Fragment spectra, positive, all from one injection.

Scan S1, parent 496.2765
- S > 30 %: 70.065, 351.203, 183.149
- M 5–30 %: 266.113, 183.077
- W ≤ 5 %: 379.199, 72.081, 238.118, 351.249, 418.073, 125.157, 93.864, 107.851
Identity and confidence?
Likely formula C23H37N5O7 ([M+H]+, ion C23H38N5O7+). Likely class: Polypeptides. Confidence 0.94. Eluted at 4.2 min.
Peak formulas, by exact mass: m/z 70.065 C4H8N+; m/z 183.077 C8H11N2O3+; m/z 183.149 C10H19N2O+; m/z 266.113 C12H16N3O4+; m/z 351.203 C19H29NO5+•
Possible structures for C23H37N5O7 [M+H]+ (probability): 0.08 CCC(C)C(NC(=O)C1CCCN1C(=O)CNC(=O)C1CCC(=O)N1)C(=O)NC(C(=O)O)C(C)C (in silico); 0.06 CC(C)CC(NC(=O)C1CCCN1C(=O)CNC(=O)C1CCC(=O)N1)C(=O)NC(C(=O)O)C(C)C (in silico); 0.86 something else

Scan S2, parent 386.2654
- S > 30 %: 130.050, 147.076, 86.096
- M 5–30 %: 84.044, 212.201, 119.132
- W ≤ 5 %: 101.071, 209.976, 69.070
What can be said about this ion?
Likely formula C19H35N3O5 ([M+H]+, ion C19H36N3O5+). Likely class: Carboxylic acids and derivatives. Confidence 0.95. Eluted at 7.4 min.
Peak formulas, by exact mass: m/z 69.070 C5H9+; m/z 84.044 C4H6NO+; m/z 86.096 C5H12N+; m/z 101.071 C4H9N2O+; m/z 130.050 C5H8NO3+; m/z 147.076 C5H11N2O3+; m/z 212.201 C13H26NO+
Possible structures for C19H35N3O5 [M+H]+ (probability): 0.06 CCCCCCCCCCCC(=O)NCC(=O)NC(CCC(N)=O)C(=O)O; 0.03 CCCCCCCC(=O)NC(CC(C)C)C(=O)NC(CCC(N)=O)C(=O)O (in silico); 0.03 CCCCCCCC(=O)NC(C(=O)NC(CCC(N)=O)C(=O)O)C(C)CC (in silico); 0.88 something else

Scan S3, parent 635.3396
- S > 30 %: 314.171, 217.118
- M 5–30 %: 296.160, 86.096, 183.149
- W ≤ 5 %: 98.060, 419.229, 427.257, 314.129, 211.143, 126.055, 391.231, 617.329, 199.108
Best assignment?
Likely formula C30H46N6O9 ([M+H]+, ion C30H47N6O9+). Likely class: Polypeptides. Confidence 0.94. Eluted at 3.8 min.
Peak formulas, by exact mass: m/z 86.096 C5H12N+; m/z 98.060 C5H8NO+; m/z 183.149 C10H19N2O+; m/z 211.143 C11H19N2O2+; m/z 217.118 C9H17N2O4+; m/z 296.160 C14H22N3O4+; m/z 314.171 C14H24N3O5+
Possible structures for C30H46N6O9 [M+H]+ (probability): 0.13 CC(C)CC(NC(=O)C1CCCN1C(=O)C1CCC(=O)N1)C(=O)N1CCCC1C(=O)N1CCCC1C(=O)NC(C(=O)O)C(C)O (in silico); 0.03 CCC(C)C(NC(=O)C1CCCN1C(=O)C1CCC(=O)N1)C(=O)N1CCCC1C(=O)N1CCCC1C(=O)NC(C(=O)O)C(C)O (in silico); 0.84 something else

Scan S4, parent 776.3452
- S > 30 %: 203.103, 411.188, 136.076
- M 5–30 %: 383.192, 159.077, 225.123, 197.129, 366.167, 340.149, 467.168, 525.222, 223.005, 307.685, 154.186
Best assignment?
Likely formula C35H49N7O13 ([M+H]+, ion C35H50N7O13+). Likely class: Polypeptides. Confidence 0.91. Eluted at 3.8 min.
Peak formulas, by exact mass: m/z 136.076 C8H10NO+; m/z 159.077 C6H11N2O3+; m/z 197.129 C10H17N2O2+; m/z 225.123 C11H17N2O3+; m/z 340.149 C15H22N3O6+; m/z 366.167 C18H20N7O2+; m/z 383.192 C17H27N4O6+; m/z 411.188 C18H27N4O7+; m/z 467.168 C26H27O8+; m/z 525.222 C28H33N2O8+
Possible structures for C35H49N7O13 [M+H]+ (probability): 0.10 CC(C)CC(NC(=O)C1CCC(=O)N1)C(=O)NC(CC(=O)O)C(=O)NC(C)C(=O)NC(Cc1ccc(O)cc1)C(=O)N1CCCC1C(=O)NC(CO)C(=O)O (in silico); 0.90 something else

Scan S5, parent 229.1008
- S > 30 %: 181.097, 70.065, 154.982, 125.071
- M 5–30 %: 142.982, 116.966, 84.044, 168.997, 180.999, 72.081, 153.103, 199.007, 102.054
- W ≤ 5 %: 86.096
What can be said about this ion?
Likely formula C10H16N2O2S ([M+H]+, ion C10H17N2O2S+). Confidence 0.95. Eluted at 3.3 min.
Peak formulas, by exact mass: m/z 70.065 C4H8N+; m/z 72.081 C4H10N+; m/z 84.044 C4H6NO+; m/z 86.096 C5H12N+; m/z 102.054 C4H8NO2+; m/z 125.071 C6H9N2O+; m/z 153.103 C8H13N2O+; m/z 181.097 C9H13N2O2+
Possible structures for C10H16N2O2S [M+H]+ (probability): 0.31 cyclo(methionylpropyl), CSCCC1NC(=O)C2CCCN2C1=O; 0.69 something else

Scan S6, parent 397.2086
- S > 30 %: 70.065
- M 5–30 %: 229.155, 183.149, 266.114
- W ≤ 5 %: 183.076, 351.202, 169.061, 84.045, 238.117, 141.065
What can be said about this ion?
Likely formula C18H28N4O6 ([M+H]+, ion C18H29N4O6+). Likely class: Polypeptides. Confidence 0.91. Eluted at 3.6 min.
Peak formulas, by exact mass: m/z 70.065 C4H8N+; m/z 183.149 C10H19N2O+; m/z 229.155 C11H21N2O3+
Possible structures for C18H28N4O6 [M+H]+ (probability): 0.11 CCC(C)C(NC(=O)C1CCCN1C(=O)CNC(=O)C1CCC(=O)N1)C(=O)O (in silico); 0.03 CC(C)CC(NC(=O)C1CCCN1C(=O)CNC(=O)C1CCC(=O)N1)C(=O)O (in silico); 0.86 something else

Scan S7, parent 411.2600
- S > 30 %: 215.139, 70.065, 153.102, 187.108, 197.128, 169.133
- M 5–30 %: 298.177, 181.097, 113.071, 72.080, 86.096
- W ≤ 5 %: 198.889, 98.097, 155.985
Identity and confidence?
Likely formula C20H34N4O5 ([M+H]+, ion C20H35N4O5+). Likely class: Polypeptides. Confidence 0.97. Eluted at 3.6 min.
Peak formulas, by exact mass: m/z 70.065 C4H8N+; m/z 72.080 C4H10N+; m/z 86.096 C5H12N+; m/z 98.097 C6H12N+; m/z 113.071 C5H9N2O+; m/z 153.102 C8H13N2O+; m/z 169.133 C9H17N2O+; m/z 181.097 C9H13N2O2+; m/z 187.108 C8H15N2O3+; m/z 197.128 C10H17N2O2+; m/z 215.139 C10H19N2O3+; m/z 298.177 C16H26O5+•

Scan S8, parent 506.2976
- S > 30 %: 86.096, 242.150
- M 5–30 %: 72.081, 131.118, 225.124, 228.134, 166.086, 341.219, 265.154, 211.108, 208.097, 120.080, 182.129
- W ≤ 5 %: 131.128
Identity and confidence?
Likely formula C25H39N5O6 ([M+H]+, ion C25H40N5O6+). Likely class: Polypeptides. Confidence 0.99. Eluted at 4.7 min.
Peak formulas, by exact mass: m/z 72.081 C4H10N+; m/z 86.096 C5H12N+; m/z 120.080 C8H10N+; m/z 131.118 C6H15N2O+; m/z 131.128 C5H15N4+; m/z 166.086 C9H12NO2+; m/z 182.129 C9H16N3O+; m/z 208.097 C11H14NO3+; m/z 211.108 C10H15N2O3+; m/z 225.124 C11H17N2O3+; m/z 228.134 C10H18N3O3+; m/z 242.150 C11H20N3O3+; m/z 265.154 C14H21N2O3+; m/z 341.219 C18H31NO5+•
Possible structures for C25H39N5O6 [M+H]+ (probability): 0.16 CCC(C)C(N)C(=O)NC(CCC(N)=O)C(=O)NC(C(=O)NC(Cc1ccccc1)C(=O)O)C(C)C (in silico); 0.03 CC(C)CC(N)C(=O)NC(CCC(N)=O)C(=O)NC(C(=O)NC(Cc1ccccc1)C(=O)O)C(C)C (in silico); 0.81 something else

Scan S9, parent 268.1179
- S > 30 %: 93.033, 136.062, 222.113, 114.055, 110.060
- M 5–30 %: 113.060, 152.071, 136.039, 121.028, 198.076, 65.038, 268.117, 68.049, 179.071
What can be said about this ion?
Likely formula C13H17NO5 ([M+H]+, ion C13H18NO5+). Confidence 0.90. Eluted at 3.2 min.
Peak formulas, by exact mass: m/z 65.038 C5H5+; m/z 68.049 C4H6N+; m/z 93.033 C6H5O+; m/z 110.060 C6H8NO+; m/z 113.060 C6H9O2+; m/z 114.055 C5H8NO2+; m/z 121.028 C7H5O2+; m/z 136.039 C7H6NO2+; m/z 152.071 C8H10NO2+; m/z 179.071 C10H11O3+; m/z 198.076 C9H12NO4+; m/z 268.117 C13H18NO5+ (precursor)
Possible structures for C13H17NO5 [M+H]+ (probability): 0.11 CCCc1cc(O)c(C2CCC(C(=O)O)N2)c(=O)o1 (in silico); 0.89 something else

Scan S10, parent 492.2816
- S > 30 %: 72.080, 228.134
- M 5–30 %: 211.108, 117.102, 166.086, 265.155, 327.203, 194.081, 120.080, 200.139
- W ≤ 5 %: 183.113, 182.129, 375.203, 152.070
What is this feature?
Likely formula C24H37N5O6 ([M+H]+, ion C24H38N5O6+). Likely class: Polypeptides. Confidence 1.00. Eluted at 4.5 min.
Peak formulas, by exact mass: m/z 72.080 C4H10N+; m/z 117.102 C5H13N2O+; m/z 120.080 C8H10N+; m/z 166.086 C9H12NO2+; m/z 183.113 C9H15N2O2+; m/z 194.081 C10H12NO3+; m/z 200.139 C9H18N3O2+; m/z 211.108 C10H15N2O3+; m/z 228.134 C10H18N3O3+; m/z 265.155 C14H21N2O3+; m/z 327.203 C17H29NO5+•
Possible structures for C24H37N5O6 [M+H]+ (probability): 0.15 CC(C)C(N)C(=O)NC(CCC(N)=O)C(=O)NC(C(=O)NC(Cc1ccccc1)C(=O)O)C(C)C (in silico); 0.85 something else

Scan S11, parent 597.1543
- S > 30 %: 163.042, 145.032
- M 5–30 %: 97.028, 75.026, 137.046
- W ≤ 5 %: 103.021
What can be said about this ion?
Ion formula C22H29N8O8S2+; adduct and structure open. Confidence 0.93. Eluted at 2.5 min.
Peak formulas, by exact mass: m/z 75.026 C3H7S+; m/z 97.028 C5H5O2+; m/z 103.021 C4H7OS+; m/z 145.032 C6H9O2S+; m/z 163.042 C6H11O3S+
Possible structures for C11H14N4O4S [2M+H]+ (probability): 0.30 5'-Methylthioinosine, CSCC1OC(n2cnc3c(=O)[nH]cnc32)C(O)C1O; 0.70 something else

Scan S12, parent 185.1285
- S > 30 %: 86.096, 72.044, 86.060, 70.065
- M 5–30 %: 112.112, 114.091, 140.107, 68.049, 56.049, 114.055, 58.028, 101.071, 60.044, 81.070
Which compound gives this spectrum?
Ion formula C9H17N2O2+; adduct and structure open. Likely class: Carboxylic acids and derivatives. Confidence 0.98. Eluted at 3.3 min.
Peak formulas, by exact mass: m/z 56.049 C3H6N+; m/z 58.028 C2H4NO+; m/z 60.044 C2H6NO+; m/z 68.049 C4H6N+; m/z 70.065 C4H8N+; m/z 72.044 C3H6NO+; m/z 81.070 C6H9+; m/z 86.060 C4H8NO+; m/z 86.096 C5H12N+; m/z 101.071 C4H9N2O+; m/z 112.112 C7H14N+; m/z 114.055 C5H8NO2+; m/z 114.091 C6H12NO+; m/z 140.107 C8H14NO+

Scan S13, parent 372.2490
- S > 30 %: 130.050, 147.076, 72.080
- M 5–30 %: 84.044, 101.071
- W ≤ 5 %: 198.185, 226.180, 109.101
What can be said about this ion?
Likely formula C18H33N3O5 ([M+H]+, ion C18H34N3O5+). Likely class: Carboxylic acids and derivatives. Confidence 0.96. Eluted at 6.9 min.
Peak formulas, by exact mass: m/z 72.080 C4H10N+; m/z 84.044 C4H6NO+; m/z 101.071 C4H9N2O+; m/z 130.050 C5H8NO3+; m/z 147.076 C5H11N2O3+; m/z 198.185 C12H24NO+
Possible structures for C18H33N3O5 [M+H]+ (probability): 0.06 CCCCCCCC(=O)NC(C(=O)NC(CCC(N)=O)C(=O)O)C(C)C (in silico); 0.06 CCCCCCCC(=O)NC(CCC(N)=O)C(=O)NC(C(=O)O)C(C)C (in silico); 0.88 something else

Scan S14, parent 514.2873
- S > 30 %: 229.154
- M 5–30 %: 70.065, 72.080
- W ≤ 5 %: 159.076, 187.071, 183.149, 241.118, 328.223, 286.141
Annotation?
Ion formula C23H40N5O8+; adduct and structure open. Confidence 0.99. Eluted at 3.9 min.
Peak formulas, by exact mass: m/z 70.065 C4H8N+; m/z 72.080 C4H10N+; m/z 159.076 C6H11N2O3+; m/z 229.154 C11H21N2O3+

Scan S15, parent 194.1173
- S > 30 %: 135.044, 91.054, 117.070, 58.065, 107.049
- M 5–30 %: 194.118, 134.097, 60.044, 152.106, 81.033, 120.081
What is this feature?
Likely formula C11H15NO2 ([M+H]+, ion C11H16NO2+). Confidence 0.92. Eluted at 4.0 min.
Peak formulas, by exact mass: m/z 58.065 C3H8N+; m/z 60.044 C2H6NO+; m/z 81.033 C5H5O+; m/z 91.054 C7H7+; m/z 107.049 C7H7O+; m/z 117.070 C9H9+; m/z 120.081 C8H10N+; m/z 134.097 C9H12N+; m/z 135.044 C8H7O2+; m/z 152.106 C9H14NO+; m/z 194.118 C11H16NO2+ (precursor)
Possible structures for C11H15NO2 [M+H]+ (probability): 0.14 (2-amino-3-phenylpropyl) acetate, CC(=O)OCC(N)Cc1ccccc1 (in silico); 0.86 something else

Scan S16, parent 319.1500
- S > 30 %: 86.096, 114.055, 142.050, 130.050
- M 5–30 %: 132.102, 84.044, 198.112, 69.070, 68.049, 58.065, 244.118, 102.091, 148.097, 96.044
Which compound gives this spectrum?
Likely formula C13H22N2O7 ([M+H]+, ion C13H23N2O7+). Likely class: Carboxylic acids and derivatives. Confidence 0.99. Eluted at 2.5 min.
Peak formulas, by exact mass: m/z 58.065 C3H8N+; m/z 68.049 C4H6N+; m/z 69.070 C5H9+; m/z 84.044 C4H6NO+; m/z 86.096 C5H12N+; m/z 96.044 C5H6NO+; m/z 102.091 C5H12NO+; m/z 114.055 C5H8NO2+; m/z 130.050 C5H8NO3+; m/z 132.102 C6H14NO2+; m/z 142.050 C6H8NO3+; m/z 148.097 C6H14NO3+; m/z 198.112 C10H16NO3+; m/z 244.118 C11H18NO5+

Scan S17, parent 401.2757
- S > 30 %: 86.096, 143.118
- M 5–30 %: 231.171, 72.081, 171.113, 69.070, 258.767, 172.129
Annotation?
Likely formula C19H36N4O5 ([M+H]+, ion C19H37N4O5+). Confidence 0.98. Eluted at 3.7 min.
Peak formulas, by exact mass: m/z 69.070 C5H9+; m/z 72.081 C4H10N+; m/z 86.096 C5H12N+; m/z 143.118 C7H15N2O+; m/z 171.113 C8H15N2O2+; m/z 231.171 C11H23N2O3+

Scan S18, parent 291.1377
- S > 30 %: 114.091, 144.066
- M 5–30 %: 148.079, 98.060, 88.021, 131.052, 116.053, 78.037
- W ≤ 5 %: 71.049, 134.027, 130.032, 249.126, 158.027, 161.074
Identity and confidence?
Likely formula C12H22N2O4S ([M+H]+, ion C12H23N2O4S+). Likely class: Carboxylic acids and derivatives. Confidence 0.99. Eluted at 3.3 min.
Peak formulas, by exact mass: m/z 71.049 C4H7O+; m/z 78.037 C2H8NS+; m/z 88.021 C3H6NS+; m/z 98.060 C5H8NO+; m/z 114.091 C6H12NO+; m/z 116.053 C5H10NS+; m/z 131.052 C6H11OS+; m/z 134.027 C4H8NO2S+; m/z 144.066 C6H10NO3+; m/z 148.079 C6H14NOS+

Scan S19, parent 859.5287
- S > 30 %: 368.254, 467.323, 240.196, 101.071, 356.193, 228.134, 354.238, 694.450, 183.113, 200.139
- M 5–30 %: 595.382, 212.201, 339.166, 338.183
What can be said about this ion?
Likely formula C43H70N8O10 ([M+H]+, ion C43H71N8O10+). Confidence 0.98. Eluted at 8.6 min.
Peak formulas, by exact mass: m/z 101.071 C4H9N2O+; m/z 183.113 C9H15N2O2+; m/z 200.139 C9H18N3O2+; m/z 212.201 C13H26NO+; m/z 228.134 C10H18N3O3+; m/z 240.196 C14H26NO2+; m/z 356.193 C15H26N5O5+

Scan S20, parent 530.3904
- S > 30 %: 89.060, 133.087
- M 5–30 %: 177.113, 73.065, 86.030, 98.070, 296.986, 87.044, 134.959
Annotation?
Likely formula C25H52O10 ([M+NH4]+, ion C25H56NO10+). Likely class: Glycerolipids. Confidence 0.97. Eluted at 8.9 min.
Peak formulas, by exact mass: m/z 73.065 C4H9O+; m/z 87.044 C4H7O2+; m/z 89.060 C4H9O2+; m/z 133.087 C6H13O3+; m/z 177.113 C8H17O4+
Possible structures for C25H52O10 [M+NH4]+ (probability): 0.06 CCCCCCCCOCC(O)COCCOCCOCCOCCOCCOCCOCCO (in silico); 0.04 CCCCC(CC)COCC(O)COCCOCCOCCOCCOCCOCCOCCO (in silico); 0.90 something else

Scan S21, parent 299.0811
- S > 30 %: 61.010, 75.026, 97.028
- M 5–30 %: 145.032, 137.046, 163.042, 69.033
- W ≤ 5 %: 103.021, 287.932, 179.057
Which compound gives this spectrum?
Neutral formula C11H14N4O4S ([M+H]+); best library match 5'-Methylthioinosine, SMILES C1(n2cnc3c(=O)nc[nH]c32)OC(CSC)C(O)C1O. Compound class: 5-deoxyribonucleosides. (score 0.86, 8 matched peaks). Eluted at 2.5 min.
Peak formulas, by exact mass: m/z 61.010 C2H5S+; m/z 69.033 C4H5O+; m/z 75.026 C3H7S+; m/z 97.028 C5H5O2+; m/z 103.021 C4H7OS+; m/z 137.046 C5H5N4O+ (*n1cnc2c(=O)nc[nH]c21); m/z 145.032 C6H9O2S+; m/z 163.042 C6H11O3S+ (*C1OC(CSC)C(O)C1O)

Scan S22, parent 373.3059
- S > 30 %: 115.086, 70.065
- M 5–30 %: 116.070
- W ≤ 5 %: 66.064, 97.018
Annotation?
Likely formula C20H40N2O4 ([M+H]+, ion C20H41N2O4+). Likely class: Carboxylic acids and derivatives. Confidence 0.98. Eluted at 8.5 min.
Peak formulas, by exact mass: m/z 70.065 C4H8N+; m/z 115.086 C5H11N2O+; m/z 116.070 C5H10NO2+

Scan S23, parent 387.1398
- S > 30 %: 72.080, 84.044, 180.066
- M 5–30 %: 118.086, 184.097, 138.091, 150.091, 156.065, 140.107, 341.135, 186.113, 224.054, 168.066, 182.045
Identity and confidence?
Likely formula C16H22N2O9 ([M+H]+, ion C16H23N2O9+). Likely class: Carboxylic acids and derivatives. Confidence 0.82. Eluted at 2.7 min.
Peak formulas, by exact mass: m/z 72.080 C4H10N+; m/z 84.044 C4H6NO+; m/z 118.086 C5H12NO2+; m/z 138.091 C8H12NO+; m/z 140.107 C8H14NO+; m/z 150.091 C9H12NO+; m/z 156.065 C7H10NO3+; m/z 168.066 C8H10NO3+; m/z 180.066 C9H10NO3+; m/z 182.045 C8H8NO4+; m/z 184.097 C9H14NO3+; m/z 186.113 C9H16NO3+

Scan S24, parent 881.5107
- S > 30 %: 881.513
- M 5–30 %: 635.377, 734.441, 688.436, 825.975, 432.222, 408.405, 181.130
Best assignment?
Likely formula C43H70N8O10 ([M+Na]+, ion C43H70N8NaO10+). This ion alone may not settle the call. Confidence 0.91. Eluted at 8.6 min.
Peak formulas, by exact mass: m/z 181.130 C5H17N4O3+; m/z 408.405 C24H50N5+; m/z 881.513 C43H70N8NaO10+ (precursor)

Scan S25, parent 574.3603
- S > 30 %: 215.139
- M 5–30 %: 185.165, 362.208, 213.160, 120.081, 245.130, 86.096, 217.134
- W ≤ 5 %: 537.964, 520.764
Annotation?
Likely formula C30H47N5O6 ([M+H]+, ion C30H48N5O6+). Likely class: Polypeptides. Confidence 0.99. Eluted at 5.3 min.
Peak formulas, by exact mass: m/z 86.096 C5H12N+; m/z 120.081 C8H10N+; m/z 185.165 C10H21N2O+; m/z 213.160 C11H21N2O2+; m/z 215.139 C10H19N2O3+; m/z 217.134 C13H17N2O+; m/z 362.208 C21H30O5+•

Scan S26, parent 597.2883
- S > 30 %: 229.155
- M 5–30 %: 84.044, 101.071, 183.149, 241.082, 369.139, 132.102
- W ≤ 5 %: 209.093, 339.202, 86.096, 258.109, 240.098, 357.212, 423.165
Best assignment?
Likely formula C26H40N6O10 ([M+H]+, ion C26H41N6O10+). Confidence 0.96. Eluted at 3.3 min.
Peak formulas, by exact mass: m/z 84.044 C4H6NO+; m/z 101.071 C4H9N2O+; m/z 132.102 C6H14NO2+; m/z 183.149 C10H19N2O+; m/z 209.093 C10H13N2O3+; m/z 229.155 C11H21N2O3+; m/z 369.139 C15H21N4O7+
Possible structures for C26H40N6O10 [M+H]+ (probability): 0.11 CCC(C)C(NC(=O)C1CCCN1C(=O)C(CCC(N)=O)NC(=O)C(CCC(=O)O)NC(=O)C1CCC(=O)N1)C(=O)O (in silico); 0.03 CC(C)CC(NC(=O)C1CCCN1C(=O)C(CCC(N)=O)NC(=O)C(CCC(=O)O)NC(=O)C1CCC(=O)N1)C(=O)O (in silico); 0.86 something else

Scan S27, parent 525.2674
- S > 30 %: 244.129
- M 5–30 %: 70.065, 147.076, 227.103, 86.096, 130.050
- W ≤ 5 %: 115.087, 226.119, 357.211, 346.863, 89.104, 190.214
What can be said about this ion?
Ion formula C23H37N6O8+; adduct and structure open. Likely class: Polypeptides. Confidence 0.94. Eluted at 3.2 min.
Peak formulas, by exact mass: m/z 70.065 C4H8N+; m/z 86.096 C5H12N+; m/z 130.050 C5H8NO3+; m/z 147.076 C5H11N2O3+; m/z 227.103 C11H11N6+; m/z 244.129 C10H18N3O4+

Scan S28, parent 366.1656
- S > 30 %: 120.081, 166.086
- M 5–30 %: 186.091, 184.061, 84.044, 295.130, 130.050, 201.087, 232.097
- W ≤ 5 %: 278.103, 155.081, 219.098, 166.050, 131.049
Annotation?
Likely formula C17H23N3O6 ([M+H]+, ion C17H24N3O6+). Likely class: Carboxylic acids and derivatives. Confidence 1.00. Eluted at 3.0 min.
Peak formulas, by exact mass: m/z 84.044 C4H6NO+; m/z 120.081 C8H10N+; m/z 130.050 C5H8NO3+; m/z 155.081 C7H11N2O2+; m/z 166.086 C9H12NO2+; m/z 184.061 C8H10NO4+; m/z 186.091 C12H12NO+; m/z 201.087 C8H13N2O4+; m/z 232.097 C13H14NO3+
Possible structures for C17H23N3O6 [M+H]+ (probability): 0.22 CC(N)C(=O)NC(CCC(=O)NC(Cc1ccccc1)C(=O)O)C(=O)O (in silico); 0.78 something else

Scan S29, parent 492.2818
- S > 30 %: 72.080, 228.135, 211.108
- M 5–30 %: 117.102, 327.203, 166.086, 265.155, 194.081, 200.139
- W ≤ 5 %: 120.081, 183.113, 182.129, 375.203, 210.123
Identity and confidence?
Likely formula C24H37N5O6 ([M+H]+, ion C24H38N5O6+). Likely class: Polypeptides. Confidence 1.00. Eluted at 4.1 min.
Peak formulas, by exact mass: m/z 72.080 C4H10N+; m/z 117.102 C5H13N2O+; m/z 120.081 C8H10N+; m/z 166.086 C9H12NO2+; m/z 194.081 C10H12NO3+; m/z 200.139 C9H18N3O2+; m/z 211.108 C10H15N2O3+; m/z 228.135 C10H18N3O3+; m/z 265.155 C14H21N2O3+; m/z 327.203 C17H29NO5+•
Possible structures for C24H37N5O6 [M+H]+ (probability): 0.15 CC(C)C(N)C(=O)NC(CCC(N)=O)C(=O)NC(C(=O)NC(Cc1ccccc1)C(=O)O)C(C)C (in silico); 0.85 something else

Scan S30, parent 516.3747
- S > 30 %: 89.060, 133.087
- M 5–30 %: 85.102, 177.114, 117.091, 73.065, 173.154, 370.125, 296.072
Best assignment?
Likely formula C24H50O10 ([M+NH4]+, ion C24H54NO10+). Likely class: Organooxygen compounds. Confidence 0.98. Eluted at 8.2 min.
Peak formulas, by exact mass: m/z 73.065 C4H9O+; m/z 85.102 C6H13+; m/z 89.060 C4H9O2+; m/z 117.091 C6H13O2+; m/z 173.154 C10H21O2+; m/z 177.114 C11H15NO+•
Possible structures for C24H50O10 [M+NH4]+ (probability): 0.47 CCCCCCOCCOCCOCCOCCOCCOCCOCCOCCOCCO; 0.03 CCC(C)CCOCCOCCOCCOCCOCCOCCOCCOCCOCCO (in silico); 0.50 something else

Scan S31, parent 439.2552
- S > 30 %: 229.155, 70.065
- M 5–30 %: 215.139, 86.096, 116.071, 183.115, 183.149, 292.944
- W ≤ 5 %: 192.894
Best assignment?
Likely formula C21H34N4O6 ([M+H]+, ion C21H35N4O6+). Confidence 0.97. Eluted at 4.6 min.
Peak formulas, by exact mass: m/z 70.065 C4H8N+; m/z 86.096 C5H12N+; m/z 116.071 C5H10NO2+; m/z 183.149 C10H19N2O+; m/z 215.139 C10H19N2O3+; m/z 229.155 C11H21N2O3+

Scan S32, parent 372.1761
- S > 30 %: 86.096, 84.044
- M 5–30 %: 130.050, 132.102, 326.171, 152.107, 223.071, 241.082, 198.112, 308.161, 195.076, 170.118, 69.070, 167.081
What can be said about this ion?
Ion formula C16H26N3O7+; adduct and structure open. Likely class: Carboxylic acids and derivatives. Confidence 0.97. Eluted at 3.4 min.
Peak formulas, by exact mass: m/z 69.070 C5H9+; m/z 84.044 C4H6NO+; m/z 86.096 C5H12N+; m/z 130.050 C5H8NO3+; m/z 132.102 C6H14NO2+; m/z 152.107 C9H14NO+; m/z 167.081 C8H11N2O2+; m/z 170.118 C9H16NO2+; m/z 195.076 C9H11N2O3+; m/z 198.112 C10H16NO3+; m/z 223.071 C10H11N2O4+; m/z 241.082 C10H13N2O5+; m/z 326.171 C15H24N3O5+

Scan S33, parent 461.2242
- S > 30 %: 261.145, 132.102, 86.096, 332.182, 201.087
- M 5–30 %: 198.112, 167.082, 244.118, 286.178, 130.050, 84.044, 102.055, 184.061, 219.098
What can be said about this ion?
Likely formula C19H32N4O9 ([M+H]+, ion C19H33N4O9+). Likely class: Carboxylic acids and derivatives. Confidence 0.99. Eluted at 2.8 min.
Peak formulas, by exact mass: m/z 84.044 C4H6NO+; m/z 86.096 C5H12N+; m/z 102.055 C4H8NO2+; m/z 130.050 C5H8NO3+; m/z 132.102 C6H14NO2+; m/z 167.082 C8H11N2O2+; m/z 198.112 C10H16NO3+; m/z 201.087 C8H13N2O4+; m/z 219.098 C8H15N2O5+; m/z 244.118 C11H18NO5+; m/z 261.145 C11H21N2O5+; m/z 286.178 C16H22N4O+•

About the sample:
Species: Amycolatopsis japonicum
Acquired on: Orbitrap ID-X
Preparation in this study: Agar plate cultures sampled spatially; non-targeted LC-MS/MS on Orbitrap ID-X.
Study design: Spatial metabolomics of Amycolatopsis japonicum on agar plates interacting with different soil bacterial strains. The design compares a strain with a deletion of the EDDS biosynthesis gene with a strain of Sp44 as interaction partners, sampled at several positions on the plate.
Run details: setting: agar plate
Title: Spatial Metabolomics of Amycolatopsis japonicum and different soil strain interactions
